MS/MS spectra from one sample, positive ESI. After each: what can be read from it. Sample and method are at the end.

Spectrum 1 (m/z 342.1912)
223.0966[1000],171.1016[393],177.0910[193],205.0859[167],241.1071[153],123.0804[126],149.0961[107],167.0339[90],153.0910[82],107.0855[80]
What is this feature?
Likely formula C17H24O6 ([M+NH4]+, ion C17H28NO6+). Elutes at 9.0 min.
Assigned peaks: m/z 107.0855 C8H11+; m/z 149.0961 C10H13O+; m/z 153.0910 C9H13O2+; m/z 167.0339 C8H7O4+; m/z 171.1016 C9H15O3+; m/z 177.0910 C11H13O2+; m/z 223.0966 C12H15O4+; m/z 241.1071 C12H17O5+

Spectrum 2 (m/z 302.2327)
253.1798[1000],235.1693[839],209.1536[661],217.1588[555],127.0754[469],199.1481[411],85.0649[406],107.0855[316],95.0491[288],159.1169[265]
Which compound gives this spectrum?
Likely formula C16H28O4 ([M+NH4]+, ion C16H32NO4+). Elutes at 9.0 min.
Assigned peaks: m/z 85.0649 C5H9O+; m/z 95.0491 C6H7O+; m/z 107.0855 C8H11+; m/z 127.0754 C7H11O2+; m/z 159.1169 C12H15+; m/z 199.1481 C15H19+; m/z 209.1536 C13H21O2+ (C3H11NO2 lost); m/z 217.1588 C15H21O+ (CH11NO3 lost); m/z 235.1693 C15H23O2+ (CH9NO2 lost); m/z 253.1798 C15H25O3+ (CH7NO lost)

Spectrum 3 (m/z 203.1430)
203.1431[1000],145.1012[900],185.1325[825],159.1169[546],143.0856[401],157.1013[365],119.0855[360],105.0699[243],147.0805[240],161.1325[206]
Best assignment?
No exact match. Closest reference: Dihydrojasmonic Acid, CCCCCC1C(=O)CCC1CC(=O)O ([M+H-2H2O]+ 177.1274), shifted by +26.0157 (+C2H2). That gives C14H19O+. Likely change: C2H2 more (two carbons and a double bond). The link is tentative. Elutes at 9.0 min.
Assigned peaks: m/z 105.0699 C8H9+ (C6H10O lost); m/z 119.0855 C9H11+ (C5H8O lost); m/z 143.0856 C11H11+ (C3H8O lost); m/z 145.1012 C11H13+ (C3H6O lost); m/z 147.0805 C10H11O+ (C4H8 lost); m/z 157.1013 C12H13+ (C2H6O lost); m/z 159.1169 C12H15+ (C2H4O lost); m/z 161.1325 C12H17+ (C2H2O lost); m/z 185.1325 C14H17+ (H2O lost); m/z 203.1431 precursor

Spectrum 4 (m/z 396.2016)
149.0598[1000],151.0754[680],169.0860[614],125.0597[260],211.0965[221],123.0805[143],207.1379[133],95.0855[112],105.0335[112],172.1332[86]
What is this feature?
Likely formula C20H26O7 ([M+NH4]+, ion C20H30NO7+). Elutes at 9.0 min.
Assigned peaks: m/z 95.0855 C7H11+; m/z 105.0335 C7H5O+; m/z 125.0597 C7H9O2+; m/z 149.0598 C9H9O2+; m/z 151.0754 C9H11O2+; m/z 169.0860 C9H13O3+; m/z 172.1332 C9H18NO2+; m/z 207.1379 C13H19O2+; m/z 211.0965 C11H15O4+

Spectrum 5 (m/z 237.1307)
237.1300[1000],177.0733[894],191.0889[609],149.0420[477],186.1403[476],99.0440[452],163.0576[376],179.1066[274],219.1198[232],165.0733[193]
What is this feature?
Ion formula C14H21OS+; adduct and structure open. Elutes at 9.0 min.
Assigned peaks: m/z 149.0420 C9H9S+ (C5H12O lost); m/z 163.0576 C10H11S+ (C4H10O lost); m/z 165.0733 C10H13S+ (C4H8O lost); m/z 177.0733 C11H13S+ (C3H8O lost); m/z 186.1403 C14H18+•; m/z 191.0889 C12H15S+ (C2H6O lost); m/z 219.1198 C14H19S+ (H2O lost); m/z 237.1300 precursor

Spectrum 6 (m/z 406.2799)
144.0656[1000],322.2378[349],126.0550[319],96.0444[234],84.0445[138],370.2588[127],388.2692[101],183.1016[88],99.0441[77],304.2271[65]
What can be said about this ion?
Ion formula C20H40NO7+; adduct and structure open. Elutes at 9.1 min.
Assigned peaks: m/z 84.0445 C4H6NO+; m/z 96.0444 C5H6NO+; m/z 99.0441 C5H7O2+; m/z 126.0550 C6H8NO2+; m/z 144.0656 C6H10NO3+; m/z 183.1016 C10H15O3+; m/z 304.2271 C19H30NO2+; m/z 322.2378 C19H32NO3+ (CH8O4 lost); m/z 370.2588 C20H36NO5+ (2 H2O lost); m/z 388.2692 C20H38NO6+ (H2O lost)

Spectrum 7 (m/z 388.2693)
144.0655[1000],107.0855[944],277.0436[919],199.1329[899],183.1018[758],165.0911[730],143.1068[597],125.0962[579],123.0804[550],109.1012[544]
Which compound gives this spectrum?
Ion formula C20H38NO6+; adduct and structure open. This ion alone may not settle the call. Elutes at 9.1 min.
Assigned peaks: m/z 107.0855 C8H11+; m/z 109.1012 C8H13+; m/z 125.0962 C8H13O+; m/z 143.1068 C8H15O2+; m/z 144.0655 C6H10NO3+; m/z 165.0911 C10H13O2+; m/z 183.1018 C10H15O3+; m/z 199.1329 C11H19O3+

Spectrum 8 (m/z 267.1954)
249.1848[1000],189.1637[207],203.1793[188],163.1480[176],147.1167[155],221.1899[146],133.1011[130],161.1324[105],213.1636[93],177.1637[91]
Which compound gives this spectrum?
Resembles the [M+H-H2O]+ spectrum of 12,15-dihydroxy-7-methyl-8-oxabicyclo[11.3.0]hexadeca-2,10-dien-9-one (CC1CCCC=CC2CC(O)CC2C(O)C=CC(=O)O1, m/z 263.1642); the precursor differs by +H4. Ion formula C16H27O3+. Most simply four more hydrogens, position undetermined. The formula is firmer than the structure. Elutes at 9.1 min.
Assigned peaks: m/z 147.1167 C11H15+; m/z 161.1324 C12H17+; m/z 163.1480 C12H19+; m/z 177.1637 C13H21+ (C3H6O3 lost); m/z 189.1637 C14H21+ (C2H6O3 lost); m/z 203.1793 C15H23+ (CH2O2 + H2O lost); m/z 213.1636 C16H21+ (3 H2O lost); m/z 221.1899 C15H25O+ (CH2O2 lost); m/z 249.1848 C16H25O2+ (H2O lost)

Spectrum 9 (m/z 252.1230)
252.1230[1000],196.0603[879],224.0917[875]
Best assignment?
Ion formula C13H18NO4+; adduct and structure open. Elutes at 9.1 min.
Assigned peaks: m/z 196.0603 C9H10NO4+ (C4H8 lost); m/z 224.0917 C11H14NO4+ (C2H4 lost); m/z 252.1230 precursor

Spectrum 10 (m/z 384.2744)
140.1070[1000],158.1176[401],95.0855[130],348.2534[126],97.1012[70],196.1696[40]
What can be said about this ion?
Likely formula C21H37NO5 ([M+H]+, ion C21H38NO5+). Elutes at 9.1 min.
Assigned peaks: m/z 95.0855 C7H11+; m/z 97.1012 C7H13+; m/z 140.1070 C8H14NO+; m/z 158.1176 C8H16NO2+; m/z 196.1696 C12H22NO+; m/z 348.2534 C21H34NO3+ (2 H2O lost)
Structure candidates for C21H37NO5 [M+H]+, most likely first: O=C(O)CCCCCCCCCCCC(=O)NCC1CCC(C(=O)O)CC1 (in silico): 12%; other: 88%

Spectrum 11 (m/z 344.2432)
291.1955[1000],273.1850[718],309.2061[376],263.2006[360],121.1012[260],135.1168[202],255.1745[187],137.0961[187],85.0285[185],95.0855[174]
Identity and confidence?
Likely formula C18H30O5 ([M+NH4]+, ion C18H34NO5+). Elutes at 9.1 min.
Assigned peaks: m/z 85.0285 C4H5O2+; m/z 95.0855 C7H11+; m/z 135.1168 C10H15+; m/z 137.0961 C9H13O+; m/z 255.1745 C18H23O+ (H11NO4 lost); m/z 263.2006 C17H27O2+ (CH7NO3 lost); m/z 273.1850 C18H25O2+ (H9NO3 lost); m/z 291.1955 C18H27O3+ (2 H2O + NH3 lost); m/z 309.2061 C18H29O4+ (H2O + NH3 lost)

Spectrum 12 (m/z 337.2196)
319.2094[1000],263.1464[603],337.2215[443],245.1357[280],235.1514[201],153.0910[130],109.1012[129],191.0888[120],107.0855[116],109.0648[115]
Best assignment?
Formula only (level 4): ion C20H33O2S+; adduct uncertain. Elutes at 9.1 min.
Assigned peaks: m/z 107.0855 C8H11+; m/z 109.0648 C7H9O+; m/z 109.1012 C8H13+; m/z 153.0910 C9H13O2+; m/z 191.0888 C12H15S+; m/z 235.1514 C15H23S+; m/z 263.1464 C16H23OS+ (C4H10O lost); m/z 319.2094 C20H31OS+ (H2O lost); m/z 337.2215 precursor

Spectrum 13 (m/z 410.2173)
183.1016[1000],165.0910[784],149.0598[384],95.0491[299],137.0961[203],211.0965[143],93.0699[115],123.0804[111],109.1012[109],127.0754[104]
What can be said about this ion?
Likely formula C21H28O7 ([M+NH4]+, ion C21H32NO7+). Elutes at 9.2 min.
Assigned peaks: m/z 93.0699 C7H9+; m/z 95.0491 C6H7O+; m/z 109.1012 C8H13+; m/z 127.0754 C7H11O2+; m/z 137.0961 C9H13O+; m/z 149.0598 C9H9O2+; m/z 165.0910 C10H13O2+; m/z 183.1016 C10H15O3+; m/z 211.0965 C11H15O4+

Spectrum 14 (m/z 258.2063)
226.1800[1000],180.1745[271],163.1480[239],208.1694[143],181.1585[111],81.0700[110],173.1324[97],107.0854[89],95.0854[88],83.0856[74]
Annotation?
Ion formula C14H28NO3+; adduct and structure open. Elutes at 9.2 min.
Assigned peaks: m/z 81.0700 C6H9+; m/z 83.0856 C6H11+; m/z 95.0854 C7H11+; m/z 107.0854 C8H11+; m/z 163.1480 C12H19+ (C2H9NO3 lost); m/z 173.1324 C13H17+ (CH11NO3 lost); m/z 180.1745 C12H22N+ (C2H6O3 lost); m/z 181.1585 C12H21O+ (C2H7NO2 lost); m/z 208.1694 C13H22NO+ (CH6O2 lost); m/z 226.1800 C13H24NO2+ (CH4O lost)

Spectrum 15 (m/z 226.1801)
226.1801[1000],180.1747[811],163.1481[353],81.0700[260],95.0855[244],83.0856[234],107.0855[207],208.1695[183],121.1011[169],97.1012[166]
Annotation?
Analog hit: Brassylic acid | O=C(O)CCCCCCCCCCCC(=O)O | [M+H-H2O]+ | delta -0.9840 | +HN -O. Ion formula C13H24NO2+. Probably O replaced by NH (such as acid to amide); the site is not known. The formula is firmer than the structure. Co-elutes with scan 14, which gives this ion as a fragment: possibly formed in the source. Elutes at 9.2 min.
Assigned peaks: m/z 81.0700 C6H9+; m/z 83.0856 C6H11+; m/z 95.0855 C7H11+; m/z 97.1012 C7H13+; m/z 107.0855 C8H11+; m/z 163.1481 C12H19+ (CH5NO2 lost); m/z 180.1747 C12H22N+ (CH2O2 lost); m/z 208.1695 C13H22NO+ (H2O lost); m/z 226.1801 precursor

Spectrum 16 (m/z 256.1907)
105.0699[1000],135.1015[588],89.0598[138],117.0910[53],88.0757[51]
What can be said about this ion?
Ion formula C14H26NO3+; adduct and structure open. Elutes at 9.2 min.
Assigned peaks: m/z 105.0699 C8H9+; m/z 117.0910 C6H13O2+; m/z 135.1015 C6H15O3+

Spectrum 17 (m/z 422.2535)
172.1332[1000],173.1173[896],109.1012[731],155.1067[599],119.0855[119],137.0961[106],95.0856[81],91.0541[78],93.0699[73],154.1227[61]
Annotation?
Tentative composition C23H36NO6+. Elutes at 9.2 min.
Assigned peaks: m/z 91.0541 C7H7+; m/z 93.0699 C7H9+; m/z 95.0856 C7H11+; m/z 109.1012 C8H13+; m/z 119.0855 C9H11+; m/z 137.0961 C9H13O+; m/z 154.1227 C9H16NO+; m/z 155.1067 C9H15O2+; m/z 172.1332 C9H18NO2+; m/z 173.1173 C9H17O3+

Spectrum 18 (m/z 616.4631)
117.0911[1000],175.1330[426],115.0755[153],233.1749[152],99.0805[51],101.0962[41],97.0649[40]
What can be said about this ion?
[M+NH4]+ of C30H62O11: PPG (10), CC(O)COC(C)COC(C)COC(C)COC(C)COC(C)COC(C)COC(C)COC(C)COC(C)CO, or an isomer much like it. Elutes at 9.2 min.
Assigned peaks: m/z 97.0649 C6H9O+; m/z 99.0805 C6H11O+; m/z 101.0962 C6H13O+; m/z 115.0755 C6H11O2+; m/z 117.0911 C6H13O2+; m/z 175.1330 C9H19O3+; m/z 233.1749 C12H25O4+
Structure candidates for C30H62O11 [M+NH4]+, most likely first: PPG (10), CC(O)COC(C)COC(C)COC(C)COC(C)COC(C)COC(C)COC(C)COC(C)COC(C)CO: 47%; CC(O)COC(C)COC(C)COC(C)COC(C)COCC(C)OCC(C)OCC(C)OCC(C)OCC(C)O: 10%; other: 43%

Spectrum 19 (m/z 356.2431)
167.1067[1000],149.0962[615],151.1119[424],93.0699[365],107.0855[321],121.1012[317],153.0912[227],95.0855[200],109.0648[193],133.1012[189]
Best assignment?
Likely formula C19H30O5 ([M+NH4]+, ion C19H34NO5+). Elutes at 9.2 min.
Assigned peaks: m/z 93.0699 C7H9+; m/z 95.0855 C7H11+; m/z 107.0855 C8H11+; m/z 109.0648 C7H9O+; m/z 149.0962 C10H13O+; m/z 151.1119 C10H15O+; m/z 153.0912 C9H13O2+; m/z 167.1067 C10H15O2+

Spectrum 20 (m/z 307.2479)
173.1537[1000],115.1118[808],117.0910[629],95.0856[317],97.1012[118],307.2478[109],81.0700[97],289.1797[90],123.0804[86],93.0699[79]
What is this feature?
Likely formula C16H34O5 ([M+H]+, ion C16H35O5+). Class: Organooxygen compounds. Elutes at 9.2 min.
Assigned peaks: m/z 81.0700 C6H9+; m/z 93.0699 C7H9+; m/z 95.0856 C7H11+; m/z 97.1012 C7H13+; m/z 115.1118 C7H15O+; m/z 117.0910 C6H13O2+; m/z 173.1537 C10H21O2+; m/z 307.2478 precursor

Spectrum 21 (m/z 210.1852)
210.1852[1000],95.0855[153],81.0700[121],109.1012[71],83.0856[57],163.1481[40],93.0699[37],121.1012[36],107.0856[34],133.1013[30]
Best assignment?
Ion formula C13H24NO+; adduct and structure open. Elutes at 9.2 min.
Assigned peaks: m/z 81.0700 C6H9+; m/z 83.0856 C6H11+; m/z 93.0699 C7H9+; m/z 95.0855 C7H11+; m/z 107.0856 C8H11+; m/z 109.1012 C8H13+; m/z 163.1481 C12H19+ (CH5NO lost); m/z 210.1852 precursor

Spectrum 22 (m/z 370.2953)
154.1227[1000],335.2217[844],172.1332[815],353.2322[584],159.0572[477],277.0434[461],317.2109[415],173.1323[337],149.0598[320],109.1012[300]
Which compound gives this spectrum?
Ion formula C21H40NO4+; adduct and structure open. Elutes at 9.2 min.
Assigned peaks: m/z 109.1012 C8H13+; m/z 149.0598 C9H9O2+; m/z 154.1227 C9H16NO+; m/z 172.1332 C9H18NO2+; m/z 173.1323 C13H17+

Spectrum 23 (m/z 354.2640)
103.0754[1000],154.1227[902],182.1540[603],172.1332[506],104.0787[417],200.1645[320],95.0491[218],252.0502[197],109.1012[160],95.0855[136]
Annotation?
Ion formula C20H36NO4+; adduct and structure open. Elutes at 9.2 min.
Assigned peaks: m/z 95.0491 C6H7O+; m/z 95.0855 C7H11+; m/z 103.0754 C5H11O2+; m/z 109.1012 C8H13+; m/z 154.1227 C9H16NO+; m/z 172.1332 C9H18NO2+; m/z 182.1540 C11H20NO+; m/z 200.1645 C11H22NO2+

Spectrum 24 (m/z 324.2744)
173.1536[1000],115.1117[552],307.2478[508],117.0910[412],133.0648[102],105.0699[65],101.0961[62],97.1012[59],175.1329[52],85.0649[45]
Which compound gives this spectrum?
Likely formula C16H34O5 ([M+NH4]+, ion C16H38NO5+). Elutes at 9.3 min.
Assigned peaks: m/z 85.0649 C5H9O+; m/z 97.1012 C7H13+; m/z 101.0961 C6H13O+; m/z 105.0699 C8H9+; m/z 115.1117 C7H15O+; m/z 117.0910 C6H13O2+; m/z 173.1536 C10H21O2+; m/z 175.1329 C9H19O3+; m/z 307.2478 C16H35O5+ (NH3 lost)
Structure candidates for C16H34O5 [M+NH4]+, most likely first: CCCCOCC(C)OCC(C)OCC(C)OCC(C)O: 45%; 3-[3-[3-(3-butoxypropoxy)propoxy]propoxy]propan-1-ol, CCCCOCCCOCCCOCCCOCCCO: 16%; 2-[2-[2-(2-butoxypropoxy)propoxy]propoxy]propan-1-ol, CCCCOC(C)COC(C)COC(C)COC(C)CO: 4%; other: 35%

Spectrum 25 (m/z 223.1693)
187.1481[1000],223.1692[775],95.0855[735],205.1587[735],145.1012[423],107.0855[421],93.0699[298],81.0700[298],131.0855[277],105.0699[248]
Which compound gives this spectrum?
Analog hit: 5-hydroxyculmorin | CC1(C)C(O)CCC2(C)C3C(O)CC2(C)C(O)C31 | [M+H-H2O]+ | delta -14.0157 | -CH2. That gives C14H23O2+. Elutes at 9.3 min.
Assigned peaks: m/z 81.0700 C6H9+; m/z 93.0699 C7H9+; m/z 95.0855 C7H11+; m/z 105.0699 C8H9+; m/z 107.0855 C8H11+; m/z 145.1012 C11H13+ (C3H10O2 lost); m/z 187.1481 C14H19+ (2 H2O lost); m/z 205.1587 C14H21O+ (H2O lost); m/z 223.1692 precursor

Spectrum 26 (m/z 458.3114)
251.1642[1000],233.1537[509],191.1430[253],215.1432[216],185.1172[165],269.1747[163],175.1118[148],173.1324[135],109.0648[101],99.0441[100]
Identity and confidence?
Likely formula C24H40O7 ([M+NH4]+, ion C24H44NO7+). Elutes at 9.3 min.
Assigned peaks: m/z 99.0441 C5H7O2+; m/z 109.0648 C7H9O+; m/z 173.1324 C13H17+; m/z 175.1118 C12H15O+; m/z 185.1172 C10H17O3+; m/z 191.1430 C13H19O+; m/z 215.1432 C15H19O+; m/z 233.1537 C15H21O2+; m/z 251.1642 C15H23O3+; m/z 269.1747 C15H25O4+

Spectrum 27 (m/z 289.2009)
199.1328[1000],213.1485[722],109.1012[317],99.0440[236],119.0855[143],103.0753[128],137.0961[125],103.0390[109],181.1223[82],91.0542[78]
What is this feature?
Likely formula C15H28O5 ([M+H]+, ion C15H29O5+). Elutes at 9.4 min.
Assigned peaks: m/z 91.0542 C7H7+; m/z 99.0440 C5H7O2+; m/z 103.0390 C4H7O3+; m/z 103.0753 C5H11O2+; m/z 109.1012 C8H13+; m/z 119.0855 C9H11+; m/z 137.0961 C9H13O+; m/z 199.1328 C11H19O3+ (C4H10O2 lost); m/z 213.1485 C12H21O3+ (C3H8O2 lost)

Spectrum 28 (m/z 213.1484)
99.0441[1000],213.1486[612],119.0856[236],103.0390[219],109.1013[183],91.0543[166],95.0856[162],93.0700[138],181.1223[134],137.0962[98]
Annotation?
Ion formula C12H21O3+; adduct and structure open. Elutes at 9.4 min.
Assigned peaks: m/z 91.0543 C7H7+; m/z 93.0700 C7H9+; m/z 95.0856 C7H11+; m/z 99.0441 C5H7O2+; m/z 103.0390 C4H7O3+; m/z 109.1013 C8H13+; m/z 119.0856 C9H11+ (C3H10O3 lost); m/z 137.0962 C9H13O+ (C3H8O2 lost); m/z 181.1223 C11H17O2+ (CH4O lost); m/z 213.1486 precursor

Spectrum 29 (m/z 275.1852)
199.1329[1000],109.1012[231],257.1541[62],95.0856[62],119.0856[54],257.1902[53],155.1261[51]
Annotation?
Likely formula C14H26O5 ([M+H]+, ion C14H27O5+). Elutes at 9.4 min.
Assigned peaks: m/z 95.0856 C7H11+; m/z 109.1012 C8H13+; m/z 119.0856 C9H11+; m/z 199.1329 C11H19O3+ (C3H8O2 lost)

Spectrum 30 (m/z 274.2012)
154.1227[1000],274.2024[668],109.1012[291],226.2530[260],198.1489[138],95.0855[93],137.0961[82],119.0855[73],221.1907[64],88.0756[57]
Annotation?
Ion formula C14H28NO4+; adduct and structure open. Elutes at 9.4 min.
Assigned peaks: m/z 95.0855 C7H11+; m/z 109.1012 C8H13+; m/z 119.0855 C9H11+; m/z 137.0961 C9H13O+; m/z 154.1227 C9H16NO+; m/z 198.1489 C11H20NO2+ (C3H8O2 lost); m/z 274.2024 precursor

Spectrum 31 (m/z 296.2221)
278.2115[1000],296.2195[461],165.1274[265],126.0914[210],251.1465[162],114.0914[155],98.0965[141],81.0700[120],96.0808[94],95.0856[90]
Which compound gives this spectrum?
Ion formula C17H30NO3+; adduct and structure open. Elutes at 9.4 min.
Assigned peaks: m/z 81.0700 C6H9+; m/z 95.0856 C7H11+; m/z 96.0808 C6H10N+; m/z 98.0965 C6H12N+; m/z 114.0914 C6H12NO+; m/z 126.0914 C7H12NO+; m/z 165.1274 C11H17O+; m/z 278.2115 C17H28NO2+ (H2O lost); m/z 296.2195 precursor

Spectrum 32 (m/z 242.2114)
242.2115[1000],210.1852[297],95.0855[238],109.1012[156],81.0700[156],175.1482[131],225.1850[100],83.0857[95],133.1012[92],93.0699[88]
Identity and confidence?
Ion formula C14H28NO2+; adduct and structure open. Elutes at 9.4 min.
Assigned peaks: m/z 81.0700 C6H9+; m/z 83.0857 C6H11+; m/z 93.0699 C7H9+; m/z 95.0855 C7H11+; m/z 109.1012 C8H13+; m/z 175.1482 C13H19+ (CH9NO2 lost); m/z 210.1852 C13H24NO+ (CH4O lost); m/z 225.1850 C14H25O2+ (NH3 lost); m/z 242.2115 precursor

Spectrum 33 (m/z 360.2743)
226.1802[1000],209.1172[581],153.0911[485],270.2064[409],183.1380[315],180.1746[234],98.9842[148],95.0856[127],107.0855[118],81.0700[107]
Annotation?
Ion formula C19H38NO5+; adduct and structure open. Elutes at 9.4 min.
Assigned peaks: m/z 81.0700 C6H9+; m/z 95.0856 C7H11+; m/z 107.0855 C8H11+; m/z 153.0911 C9H13O2+; m/z 180.1746 C12H22N+; m/z 183.1380 C11H19O2+; m/z 226.1802 C13H24NO2+; m/z 270.2064 C15H28NO3+ (C4H10O2 lost)

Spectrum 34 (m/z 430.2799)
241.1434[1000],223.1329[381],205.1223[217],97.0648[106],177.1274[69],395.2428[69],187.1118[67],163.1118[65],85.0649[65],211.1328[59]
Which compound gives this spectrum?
Likely formula C22H36O7 ([M+NH4]+, ion C22H40NO7+). Elutes at 9.4 min.
Assigned peaks: m/z 85.0649 C5H9O+; m/z 97.0648 C6H9O+; m/z 163.1118 C11H15O+; m/z 177.1274 C12H17O+; m/z 187.1118 C13H15O+; m/z 205.1223 C13H17O2+; m/z 211.1328 C12H19O3+; m/z 223.1329 C13H19O3+; m/z 241.1434 C13H21O4+; m/z 395.2428 C22H35O6+ (H2O + NH3 lost)

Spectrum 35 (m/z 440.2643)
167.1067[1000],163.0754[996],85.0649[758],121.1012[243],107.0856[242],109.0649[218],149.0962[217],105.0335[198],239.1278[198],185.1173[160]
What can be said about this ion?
Ion formula C23H38NO7+; adduct and structure open. Elutes at 9.5 min.
Assigned peaks: m/z 85.0649 C5H9O+; m/z 105.0335 C7H5O+; m/z 107.0856 C8H11+; m/z 109.0649 C7H9O+; m/z 149.0962 C10H13O+; m/z 163.0754 C10H11O2+; m/z 167.1067 C10H15O2+; m/z 185.1173 C10H17O3+; m/z 239.1278 C13H19O4+

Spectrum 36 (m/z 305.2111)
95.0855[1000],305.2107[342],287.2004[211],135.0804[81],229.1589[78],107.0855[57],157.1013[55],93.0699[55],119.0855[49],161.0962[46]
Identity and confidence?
Ion formula C19H29O3+; adduct and structure open. Elutes at 9.5 min.
Assigned peaks: m/z 93.0699 C7H9+; m/z 95.0855 C7H11+; m/z 107.0855 C8H11+; m/z 119.0855 C9H11+; m/z 135.0804 C9H11O+; m/z 157.1013 C12H13+; m/z 161.0962 C11H13O+; m/z 229.1589 C16H21O+ (C3H8O2 lost); m/z 287.2004 C19H27O2+ (H2O lost); m/z 305.2107 precursor

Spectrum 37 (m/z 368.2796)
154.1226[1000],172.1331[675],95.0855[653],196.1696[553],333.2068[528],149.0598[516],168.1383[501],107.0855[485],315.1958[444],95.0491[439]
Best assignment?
Ion formula C21H38NO4+; adduct and structure open. Elutes at 9.5 min.
Assigned peaks: m/z 95.0491 C6H7O+; m/z 95.0855 C7H11+; m/z 107.0855 C8H11+; m/z 149.0598 C9H9O2+; m/z 154.1226 C9H16NO+; m/z 168.1383 C10H18NO+; m/z 172.1331 C9H18NO2+; m/z 196.1696 C12H22NO+

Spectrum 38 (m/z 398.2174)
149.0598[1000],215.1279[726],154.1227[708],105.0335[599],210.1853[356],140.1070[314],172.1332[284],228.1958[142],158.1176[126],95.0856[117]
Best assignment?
Ion formula C20H32NO7+; adduct and structure open. Elutes at 9.5 min.
Assigned peaks: m/z 95.0856 C7H11+; m/z 105.0335 C7H5O+; m/z 149.0598 C9H9O2+; m/z 154.1227 C9H16NO+; m/z 158.1176 C8H16NO2+; m/z 172.1332 C9H18NO2+; m/z 210.1853 C13H24NO+; m/z 215.1279 C11H19O4+; m/z 228.1958 C13H26NO2+

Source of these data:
Source given for the study: environmental samples
Acquired on: Q Exactive
Study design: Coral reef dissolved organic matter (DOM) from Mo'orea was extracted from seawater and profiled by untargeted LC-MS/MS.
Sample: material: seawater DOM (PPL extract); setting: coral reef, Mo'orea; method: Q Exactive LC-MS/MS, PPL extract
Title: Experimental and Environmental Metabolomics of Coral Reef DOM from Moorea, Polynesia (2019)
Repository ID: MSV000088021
